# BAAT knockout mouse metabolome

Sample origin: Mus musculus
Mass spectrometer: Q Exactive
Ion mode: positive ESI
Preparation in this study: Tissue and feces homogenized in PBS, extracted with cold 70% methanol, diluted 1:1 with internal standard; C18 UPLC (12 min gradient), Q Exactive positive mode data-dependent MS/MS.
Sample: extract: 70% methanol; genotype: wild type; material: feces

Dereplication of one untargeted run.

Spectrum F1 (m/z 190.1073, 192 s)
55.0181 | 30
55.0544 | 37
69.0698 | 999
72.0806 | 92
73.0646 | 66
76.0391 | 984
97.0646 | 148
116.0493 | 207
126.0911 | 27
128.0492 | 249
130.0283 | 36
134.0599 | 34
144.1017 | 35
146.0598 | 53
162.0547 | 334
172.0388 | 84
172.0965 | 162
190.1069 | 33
The ion is C8H16NO4+. Estimated probability 0.99.

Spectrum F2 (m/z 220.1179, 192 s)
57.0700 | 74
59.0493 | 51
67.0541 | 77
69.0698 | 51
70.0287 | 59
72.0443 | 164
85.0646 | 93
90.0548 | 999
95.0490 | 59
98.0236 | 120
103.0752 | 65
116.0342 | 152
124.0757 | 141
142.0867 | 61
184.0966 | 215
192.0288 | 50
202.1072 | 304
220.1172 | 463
Level 2: pantothenic acid | C9H17NO5 | [M+H]+ | CC(C)(CO)C(O)C(=O)NCCC(=O)O

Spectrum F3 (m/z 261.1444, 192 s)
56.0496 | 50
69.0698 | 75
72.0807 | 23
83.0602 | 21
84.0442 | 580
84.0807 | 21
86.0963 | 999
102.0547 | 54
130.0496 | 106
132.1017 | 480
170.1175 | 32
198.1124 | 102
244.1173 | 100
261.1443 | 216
The precursor loses H3N (ammonia) to 244.1173, C5H7NO3 (pyroglutamic acid) to 132.1017. Characteristic ions: 86.0963 leucine/isoleucine immonium. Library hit: gamma-Glutamylleucine; C11H20N2O5; [M+H]+; CC(C)CC(NC(=O)CCC(N)C(=O)O)C(=O)O. No standard was run, so an isomer is possible.

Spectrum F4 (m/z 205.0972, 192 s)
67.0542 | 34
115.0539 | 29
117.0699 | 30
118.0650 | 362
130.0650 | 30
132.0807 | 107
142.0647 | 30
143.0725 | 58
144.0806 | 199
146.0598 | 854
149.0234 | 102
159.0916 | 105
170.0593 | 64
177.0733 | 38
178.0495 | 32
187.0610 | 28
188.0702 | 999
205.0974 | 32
The precursor loses H3N (ammonia) to 188.0702. C11H12N2O2, seen as [M+H]+. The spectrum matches Tryptophan, NC(Cc1c[nH]c2ccccc12)C(=O)O (MSI level 2). No standard was run, so an isomer is possible.

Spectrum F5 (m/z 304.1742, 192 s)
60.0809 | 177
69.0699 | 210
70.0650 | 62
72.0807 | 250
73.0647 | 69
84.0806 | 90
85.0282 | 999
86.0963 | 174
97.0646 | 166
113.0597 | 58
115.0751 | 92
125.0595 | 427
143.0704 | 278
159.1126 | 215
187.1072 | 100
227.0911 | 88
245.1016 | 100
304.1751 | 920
acylcarnitine; CAR 7:1;O2; C14H25NO6; [M+H]+.

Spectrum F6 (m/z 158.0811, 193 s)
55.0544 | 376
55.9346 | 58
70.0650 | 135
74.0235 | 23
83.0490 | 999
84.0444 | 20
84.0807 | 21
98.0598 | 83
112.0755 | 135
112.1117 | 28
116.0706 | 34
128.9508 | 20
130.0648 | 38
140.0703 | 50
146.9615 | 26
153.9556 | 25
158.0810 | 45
Likely formula C7H11NO3 ([M+H]+, ion C7H12NO3+). Estimated probability 0.91.
Ranked candidates for C7H11NO3 [M+H]+: Tiglylglycine, CC=C(C)C(=O)NCC(=O)O: 0.18; CC(C)=CC(=O)NCC(=O)O: 0.07; something else: 0.75

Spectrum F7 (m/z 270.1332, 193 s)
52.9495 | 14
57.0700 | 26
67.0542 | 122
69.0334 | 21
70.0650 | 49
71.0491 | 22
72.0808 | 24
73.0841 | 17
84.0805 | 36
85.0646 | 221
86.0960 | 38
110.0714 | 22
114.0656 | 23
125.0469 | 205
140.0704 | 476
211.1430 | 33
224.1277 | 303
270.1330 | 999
Assigned ions: 224.1277 C12H18NO3+, 140.0704 C7H10NO2+, 85.0646 C5H9O+, 67.0542 C5H7+. Likely formula C13H19NO5 ([M+H]+, ion C13H20NO5+). Estimated probability 0.93.

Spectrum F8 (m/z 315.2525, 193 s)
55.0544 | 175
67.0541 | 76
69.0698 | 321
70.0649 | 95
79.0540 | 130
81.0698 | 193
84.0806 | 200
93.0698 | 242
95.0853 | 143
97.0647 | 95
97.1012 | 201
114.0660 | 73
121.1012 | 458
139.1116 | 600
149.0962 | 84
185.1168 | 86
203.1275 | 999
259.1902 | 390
Assigned ions: 203.1275 C10H19O4+, 139.1116 C9H15O+. Dibutyl sebacate, C18H34O4, [M+H]+, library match (level 2). SMILES CCCCOC(=O)CCCCCCCCC(=O)OCCCC

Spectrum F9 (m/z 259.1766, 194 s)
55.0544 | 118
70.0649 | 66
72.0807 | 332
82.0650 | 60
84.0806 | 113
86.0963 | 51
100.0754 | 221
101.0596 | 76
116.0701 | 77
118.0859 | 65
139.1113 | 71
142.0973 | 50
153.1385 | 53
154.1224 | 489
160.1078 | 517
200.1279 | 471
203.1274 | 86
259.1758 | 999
Fragment formulas: 200.1279 C10H18NO3+, 160.1078 C6H14N3O2+, 154.1224 C9H16NO+, 72.0807 C4H10N+. Likely formula C11H22N4O3 ([M+H]+, ion C11H23N4O3+). Estimated probability 0.98.
Ranked candidates for C11H22N4O3 [M+H]+: CC(C)C(NC(=O)CCCCNC(=N)N)C(=O)O (in silico): 0.18; 5-[5-(diaminomethylideneamino)pentanoylamino]pentanoic acid, NC(N)=NCCCCC(=O)NCCCCC(=O)O: 0.04; something else: 0.78

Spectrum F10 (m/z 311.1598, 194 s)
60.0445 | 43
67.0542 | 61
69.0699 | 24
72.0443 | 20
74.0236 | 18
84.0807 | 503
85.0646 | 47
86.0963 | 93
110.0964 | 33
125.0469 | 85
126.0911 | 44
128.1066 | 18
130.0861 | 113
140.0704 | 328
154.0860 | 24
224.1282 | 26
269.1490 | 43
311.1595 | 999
Peaks explained: 140.0704 C7H10NO2+, 130.0861 C6H12NO2+, 86.0963 C5H12N+, 85.0646 C5H9O+, 84.0807 C5H10N+, 67.0542 C5H7+. Likely formula C15H22N2O5 ([M+H]+, ion C15H23N2O5+). Class: Carboxylic acids and derivatives. Estimated probability 0.87.

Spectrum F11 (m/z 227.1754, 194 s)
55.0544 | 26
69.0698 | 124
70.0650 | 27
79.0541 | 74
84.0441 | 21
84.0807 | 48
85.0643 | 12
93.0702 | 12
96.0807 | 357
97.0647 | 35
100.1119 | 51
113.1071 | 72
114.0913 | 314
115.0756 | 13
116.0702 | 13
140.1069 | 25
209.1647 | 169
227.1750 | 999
The ion is C12H23N2O2+. Estimated probability 0.99.

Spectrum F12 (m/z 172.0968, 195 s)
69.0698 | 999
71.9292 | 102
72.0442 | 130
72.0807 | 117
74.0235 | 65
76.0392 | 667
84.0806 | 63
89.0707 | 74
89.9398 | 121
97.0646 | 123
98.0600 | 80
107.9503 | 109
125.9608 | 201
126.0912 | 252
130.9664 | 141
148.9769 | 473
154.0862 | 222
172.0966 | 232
The ion is C8H14NO3+. Estimated probability 1.00.
